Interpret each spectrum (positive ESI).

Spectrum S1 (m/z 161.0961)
59.0497=2,92.0395=6,119.0857=4,120.0320=3,121.0161=5,133.0647=100 [C9H9O+ (C2H4 lost)],134.0680=11,139.0266=8,139.9816=8,161.0958=99 [C11H13O+ precursor]
-> Composition C11H13O+; not identified further. Confidence 0.97. Observed at 12.0 min.

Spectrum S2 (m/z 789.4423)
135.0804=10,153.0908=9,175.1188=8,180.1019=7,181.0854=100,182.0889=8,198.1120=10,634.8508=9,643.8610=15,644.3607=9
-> Unknown. Observed at 12.0 min.

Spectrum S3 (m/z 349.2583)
67.0548=36 [C5H7+],81.0703=54 [C6H9+],85.1016=92 [C6H13+],93.0702=40 [C7H9+],95.0860=62 [C7H11+],113.0962=100 [C7H13O+],121.1013=80 [C9H13+],139.1115=67 [C9H15O+],277.2154=50,295.2256=39
-> Likely formula C18H36O6 ([M+H]+, ion C18H37O6+). Confidence 0.97. Observed at 12.0 min.
Candidates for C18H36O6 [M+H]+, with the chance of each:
- 9,10,12,13-Tetrahydroxyoctadecanoic acid, CCCCCC(O)C(O)CC(O)C(O)CCCCCCCC(=O)O (34%)
- Tetrasclerol E, CCCC(O)C(O)CCC(O)C(O)CCCCCCCCC(=O)O (6%)
- not listed (60%)

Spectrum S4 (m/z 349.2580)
81.0704=51 [C6H9+],85.1016=90 [C6H13+],93.0700=38 [C7H9+],95.0860=68 [C7H11+],99.0808=45 [C6H11O+],113.0962=100 [C7H13O+],121.1012=87 [C9H13+],139.1115=67 [C9H15O+],277.2148=68,295.2263=38 [C18H31O3+ (3 H2O lost)]
-> Likely formula C18H36O6 ([M+H]+, ion C18H37O6+). Confidence 0.98. Observed at 12.0 min.
Candidates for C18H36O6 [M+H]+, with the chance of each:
- 9,10,12,13-Tetrahydroxyoctadecanoic acid, CCCCCC(O)C(O)CC(O)C(O)CCCCCCCC(=O)O (34%)
- Tetrasclerol E, CCCC(O)C(O)CCC(O)C(O)CCCCCCCCC(=O)O (6%)
- not listed (60%)

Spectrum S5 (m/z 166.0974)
105.0701=6,107.0857=15,109.0650=3,121.1013=4,124.0870=100 [C6H10N3+ (C2H2O lost)],125.0711=8 [C6H9N2O+ (C2H3N lost)],125.0904=6,148.0867=5 [C8H10N3+ (H2O lost)],149.0962=5,166.0972=24 [C8H12N3O+ precursor]
-> Likely formula C8H11N3O ([M+H]+, ion C8H12N3O+). Confidence 0.91. Observed at 12.0 min.
Candidates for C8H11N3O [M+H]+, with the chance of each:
- N-(4,6-dimethylpyrimidin-2-yl)acetamide, CC(=O)Nc1nc(C)cc(C)n1 (17%)
- N-(2,5-dimethylpyrimidin-4-yl)acetamide, CC(=O)Nc1nc(C)ncc1C (in silico) (3%)
- not listed (80%)

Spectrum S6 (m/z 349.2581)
81.0703=45 [C6H9+],85.1017=94 [C6H13+],95.0858=59 [C7H11+],99.0808=45 [C6H11O+],113.0962=100 [C7H13O+],121.1010=67 [C9H13+],139.1117=56 [C9H15O+],141.1274=37 [C9H17O+],277.2158=72 [C18H29O2+ (H8O4 lost)],295.2264=46 [C18H31O3+ (3 H2O lost)]
-> Likely formula C18H36O6 ([M+H]+, ion C18H37O6+). Confidence 0.98. Observed at 12.0 min.
Candidates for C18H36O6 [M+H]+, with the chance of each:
- 9,10,12,13-Tetrahydroxyoctadecanoic acid, CCCCCC(O)C(O)CC(O)C(O)CCCCCCCC(=O)O (34%)
- Tetrasclerol E, CCCC(O)C(O)CCC(O)C(O)CCCCCCCCC(=O)O (6%)
- not listed (60%)

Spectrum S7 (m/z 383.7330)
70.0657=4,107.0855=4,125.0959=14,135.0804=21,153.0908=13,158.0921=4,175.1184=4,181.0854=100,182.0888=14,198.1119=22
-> Not annotated. Observed at 12.0 min.

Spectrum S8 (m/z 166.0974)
84.0448=4,105.0700=5,107.0857=15,121.1012=4,124.0869=100 [C6H10N3+ (C2H2O lost)],125.0709=6 [C6H9N2O+ (C2H3N lost)],125.0902=7,148.0866=5 [C8H10N3+ (H2O lost)],149.0961=5,166.0972=26 [C8H12N3O+ precursor]
-> Likely formula C8H11N3O ([M+H]+, ion C8H12N3O+). Class: Organonitrogen compounds. Confidence 0.96. Observed at 12.1 min.
Candidates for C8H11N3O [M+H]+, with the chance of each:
- N-(4,6-dimethylpyrimidin-2-yl)acetamide, CC(=O)Nc1nc(C)cc(C)n1 (5%)
- N-(2,5-dimethylpyrimidin-4-yl)acetamide, CC(=O)Nc1nc(C)ncc1C (in silico) (5%)
- not listed (90%)

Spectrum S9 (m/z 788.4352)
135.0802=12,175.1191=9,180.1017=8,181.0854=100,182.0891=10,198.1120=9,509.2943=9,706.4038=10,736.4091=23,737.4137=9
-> Unassigned. Observed at 12.1 min.

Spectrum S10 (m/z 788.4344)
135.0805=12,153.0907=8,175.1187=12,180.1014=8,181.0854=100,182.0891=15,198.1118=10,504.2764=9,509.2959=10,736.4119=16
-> No confident match or formula. Observed at 12.1 min.

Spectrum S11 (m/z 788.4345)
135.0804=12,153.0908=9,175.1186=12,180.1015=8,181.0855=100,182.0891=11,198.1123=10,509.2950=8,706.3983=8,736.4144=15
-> No confident match or formula. Observed at 12.2 min.

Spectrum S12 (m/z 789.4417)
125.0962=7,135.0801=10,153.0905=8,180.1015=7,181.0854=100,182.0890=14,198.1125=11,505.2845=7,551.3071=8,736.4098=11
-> No confident match or formula. Observed at 12.2 min.

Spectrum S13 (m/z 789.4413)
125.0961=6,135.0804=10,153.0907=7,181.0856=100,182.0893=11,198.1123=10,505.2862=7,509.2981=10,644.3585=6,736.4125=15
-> No confident match or formula. Observed at 12.2 min.

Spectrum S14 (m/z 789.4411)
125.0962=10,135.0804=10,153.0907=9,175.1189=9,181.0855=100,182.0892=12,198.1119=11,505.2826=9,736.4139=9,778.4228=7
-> No annotation. Observed at 12.2 min.

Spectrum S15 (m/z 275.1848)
81.0705=17 [C6H9+],85.1016=38 [C6H13+],95.0858=20 [C7H11+],101.0599=16 [C5H9O2+],111.0441=21 [C6H7O2+],113.0962=44 [C7H13O+],129.0546=25 [C6H9O3+],137.0595=17 [C8H9O2+],193.1583=100 [C13H21O+ (CH6O4 lost)],221.1530=56
-> Likely formula C14H26O5 ([M+H]+, ion C14H27O5+). Confidence 0.98. Observed at 12.3 min.

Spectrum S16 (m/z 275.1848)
81.0703=22 [C6H9+],85.1016=37 [C6H13+],95.0859=21 [C7H11+],97.0652=22 [C6H9O+],101.0599=22 [C5H9O2+],111.0442=22 [C6H7O2+],113.0963=47 [C7H13O+],129.0545=29 [C6H9O3+],193.1583=100 [C13H21O+ (CH6O4 lost)],221.1532=64 [C14H21O2+ (3 H2O lost)]
-> Likely formula C14H26O5 ([M+H]+, ion C14H27O5+). Confidence 0.98. Observed at 12.3 min.

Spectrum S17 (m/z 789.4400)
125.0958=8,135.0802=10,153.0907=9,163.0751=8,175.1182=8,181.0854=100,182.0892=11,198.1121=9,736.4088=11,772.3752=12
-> No annotation. Observed at 12.3 min.

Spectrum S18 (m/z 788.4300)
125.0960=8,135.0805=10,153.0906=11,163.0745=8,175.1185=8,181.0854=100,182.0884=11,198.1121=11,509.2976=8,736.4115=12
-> No annotation. Observed at 12.3 min.

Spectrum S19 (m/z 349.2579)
81.0704=42 [C6H9+],85.1016=96 [C6H13+],93.0703=34 [C7H9+],95.0858=43 [C7H11+],99.0806=34 [C6H11O+],113.0962=100 [C7H13O+],121.1012=68 [C9H13+],139.1116=61 [C9H15O+],277.2156=51,295.2244=39
-> Likely formula C18H36O6 ([M+H]+, ion C18H37O6+). Confidence 0.97. Observed at 12.3 min.
Candidates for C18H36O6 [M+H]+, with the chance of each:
- 9,10,12,13-Tetrahydroxyoctadecanoic acid, CCCCCC(O)C(O)CC(O)C(O)CCCCCCCC(=O)O (34%)
- Tetrasclerol E, CCCC(O)C(O)CCC(O)C(O)CCCCCCCCC(=O)O (6%)
- not listed (60%)

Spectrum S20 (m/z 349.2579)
81.0703=44 [C6H9+],85.1016=80 [C6H13+],95.0859=58 [C7H11+],97.1014=30 [C7H13+],113.0962=100 [C7H13O+],121.1011=48 [C9H13+],139.1117=48 [C9H15O+],141.1272=29 [C9H17O+],277.2155=50,295.2253=30
-> Likely formula C18H36O6 ([M+H]+, ion C18H37O6+). Confidence 0.97. Observed at 12.3 min.
Candidates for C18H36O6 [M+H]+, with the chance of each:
- 9,10,12,13-Tetrahydroxyoctadecanoic acid, CCCCCC(O)C(O)CC(O)C(O)CCCCCCCC(=O)O (34%)
- Tetrasclerol E, CCCC(O)C(O)CCC(O)C(O)CCCCCCCCC(=O)O (6%)
- not listed (60%)

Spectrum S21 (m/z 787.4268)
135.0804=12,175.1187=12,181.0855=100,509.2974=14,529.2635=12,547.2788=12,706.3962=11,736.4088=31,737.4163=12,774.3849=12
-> Unassigned. Observed at 12.4 min.

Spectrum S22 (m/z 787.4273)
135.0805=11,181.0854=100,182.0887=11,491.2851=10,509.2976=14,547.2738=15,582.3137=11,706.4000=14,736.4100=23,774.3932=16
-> Unknown. Observed at 12.4 min.

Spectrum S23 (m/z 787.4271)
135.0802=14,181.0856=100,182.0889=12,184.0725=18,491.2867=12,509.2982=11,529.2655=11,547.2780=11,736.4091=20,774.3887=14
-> Not annotated. Observed at 12.5 min.

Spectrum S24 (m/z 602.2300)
86.0969=73 [C5H12N+],97.0649=18 [C6H9O+],115.0865=16 [C5H11N2O+],146.0595=16,173.0710=41 [C10H9N2O+],174.0545=11,182.1535=100,280.1302=96 [C14H14N7+],281.1317=12,308.1264=19
-> Ion C34H29FN7O3+; neutral C34H28FN7O3, RDBE 24; structure open. Observed at 12.5 min.

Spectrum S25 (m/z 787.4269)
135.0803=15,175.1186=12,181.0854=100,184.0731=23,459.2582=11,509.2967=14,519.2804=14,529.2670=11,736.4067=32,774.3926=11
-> No confident match or formula. Observed at 12.5 min.

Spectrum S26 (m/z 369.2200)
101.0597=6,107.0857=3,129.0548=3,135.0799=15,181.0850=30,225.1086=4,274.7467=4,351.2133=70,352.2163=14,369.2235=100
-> Unassigned. Observed at 12.9 min.

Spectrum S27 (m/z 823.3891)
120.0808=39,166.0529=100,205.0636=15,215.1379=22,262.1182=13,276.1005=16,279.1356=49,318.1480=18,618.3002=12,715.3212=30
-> Unknown. Observed at 13.0 min.

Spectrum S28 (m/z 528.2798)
107.0856=4,125.0960=6 [C8H13O+],135.0802=13 [C9H11O+],153.0907=9 [C9H13O2+],181.0855=100 [C10H13O3+],182.0891=9,198.1123=27 [C10H16NO3+],250.1435=5 [C14H20NO3+],268.1539=11 [C14H22NO4+],286.1639=6
-> Composition C26H42NO10+; not identified further. Class: Pyranodioxins. Confidence 0.97. Observed at 13.1 min.

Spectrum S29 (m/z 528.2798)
125.0960=4,135.0807=10 [C9H11O+],153.0904=7 [C9H13O2+],163.0749=6 [C10H11O2+],181.0855=100 [C10H13O3+],182.0895=9,198.1120=25 [C10H16NO3+],250.1423=5,268.1544=11 [C14H22NO4+],286.1650=5 [C14H24NO5+]
-> Composition C26H42NO10+; not identified further. Class: Pyranodioxins. Confidence 0.97. Observed at 13.1 min.

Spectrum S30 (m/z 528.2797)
107.0857=3,125.0962=3,135.0802=10 [C9H11O+],153.0905=7 [C9H13O2+],181.0855=100 [C10H13O3+],182.0892=11,198.1119=29,199.1155=3,250.1426=6,268.1532=7
-> Composition C26H42NO10+; not identified further. Class: Pyranodioxins. Confidence 0.97. Observed at 13.1 min.

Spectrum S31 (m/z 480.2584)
71.0497=100 [C4H7O+],85.0286=28 [C4H5O2+],95.0857=25 [C7H11+],107.0856=23 [C8H11+],123.0801=20 [C8H11O+],139.0750=20 [C8H11O2+],163.0750=25 [C10H11O2+],180.1015=63 [C10H14NO2+],181.0849=23,192.1014=83
-> Composition C25H38NO8+; not identified further. Confidence 0.92. Observed at 13.3 min.

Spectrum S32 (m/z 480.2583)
71.0498=100 [C4H7O+],95.0858=15 [C7H11+],107.0853=23 [C8H11+],109.0649=26 [C7H9O+],123.0804=23 [C8H11O+],135.0799=25 [C9H11O+],163.0747=24,180.1016=75 [C10H14NO2+],181.0851=29,192.1015=96 [C11H14NO2+]
-> Composition C25H38NO8+; not identified further. Confidence 0.92. Observed at 13.4 min.

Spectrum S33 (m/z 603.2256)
86.0968=71 [C5H12N+],97.0651=23 [C6H9O+],115.0868=17 [C5H11N2O+],173.0704=38,182.1535=100,183.1568=17,280.1303=79 [C14H14N7+],281.1338=15,308.1253=14 [C15H14N7O+],403.1966=15
-> Best formula C33H27FN8O3 as [M+H]+; not identified further. Observed at 13.9 min.

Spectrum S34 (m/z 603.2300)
86.0968=76 [C5H12N+],92.0454=9,97.0652=26 [C6H9O+],115.0867=16 [C5H11N2O+],173.0707=37,174.0544=14,182.1537=100,280.1296=93 [C13H18N3O4+],306.1438=16 [C7H21FN5O7+],308.1241=18 [C14H18N3O5+]
-> Best formula C26H31FN8O8 as [M+H]+; not identified further. Observed at 13.9 min.

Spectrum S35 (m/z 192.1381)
59.0498=5 [C3H7O+],93.0703=6 [C7H9+ (C5H9NO lost)],100.0760=8 [C5H10NO+ (C7H8 lost)],107.0858=6 [C8H11+ (C4H7NO lost)],119.0492=100 [C8H7O+ (C4H11N lost)],120.0525=10,133.1011=5 [C10H13+ (C2H5NO lost)],135.1167=20 [C10H15+ (C2H3NO lost)],175.1479=8,192.1378=69 [C12H18NO+ precursor]
-> Composition C12H18NO+; not identified further. Class: Benzene and substituted derivatives. Confidence 1.00. Observed at 14.1 min.

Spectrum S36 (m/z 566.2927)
86.0968=14 [C5H12N+],104.1072=85 [C5H14NO+],184.0727=19 [C9H12O4+•],307.1507=47,308.1533=12,337.1609=16,380.1664=68,381.1711=14,534.2670=100 [C26H41NNaO9+ (CH4O lost)],535.2685=32
-> Likely formula C27H45NO10 ([M+Na]+, ion C27H45NNaO10+). Class: Pyranodioxins. Confidence 0.91. Observed at 14.2 min.
Candidates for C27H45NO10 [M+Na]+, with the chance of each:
- C=C1CC(OC)(C(O)C(=O)NC2OCOC3C2OC(CC(O)CCCC=O)C(C)(C)C3OC)OC(C)C1C (42%)
- C=C1CC(OC)(C(O)C(=O)NC2OCOC3C2OC(CC2CCCC(O)O2)C(C)(C)C3OC)OC(C)C1C (21%)
- C=C1CC(OC)(C(O)C(=O)NC2OCOC3CC(C)(C)C(CC(O)CCCC(=O)OC)OC32)OC(C)C1C (7%)
- not listed (30%)

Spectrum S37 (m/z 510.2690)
125.0961=11 [C8H13O+],135.0802=16 [C9H11O+],153.0908=13 [C9H13O2+],181.0855=100 [C10H13O3+],182.0892=12,198.1121=80 [C10H16NO3+],250.1436=25 [C14H20NO3+],281.1378=10 [C15H21O5+],282.1685=20,330.1887=13
-> Composition C26H40NO9+; not identified further. Confidence 0.96. Observed at 14.5 min.

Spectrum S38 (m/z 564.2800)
86.0969=19 [C5H12N+],104.1072=100 [C5H14NO+],124.9995=6,184.0730=24 [C10H11NNaO+],305.1354=36 [C15H22NaO5+],306.1389=7,335.1463=8 [C16H24NaO6+],378.1514=28,532.2507=57 [C26H39NNaO9+ (CH4O lost)],533.2567=14
-> Likely formula C27H43NO10 ([M+Na]+, ion C27H43NNaO10+). Class: Pyranodioxins. Confidence 0.93. Observed at 14.5 min.
Candidates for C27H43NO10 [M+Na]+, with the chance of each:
- C=C1CC(OC)(C(O)C(=O)NC2OCOC3C2OC(CC2CCCC(=O)O2)C(C)(C)C3OC)OC(C)C1C (45%)
- C=C1CC(OC)(C(O)C(=O)NC2OCOC3C2OC(CC(=O)CCCC=O)C(C)(C)C3OC)OC(C)C1C (in silico) (3%)
- not listed (52%)

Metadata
Instrument: Q Exactive
Preparation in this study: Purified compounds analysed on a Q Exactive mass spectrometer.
Method: Q Exactive
Run type: standard
Title: Theonella swinhoei standards
MassIVE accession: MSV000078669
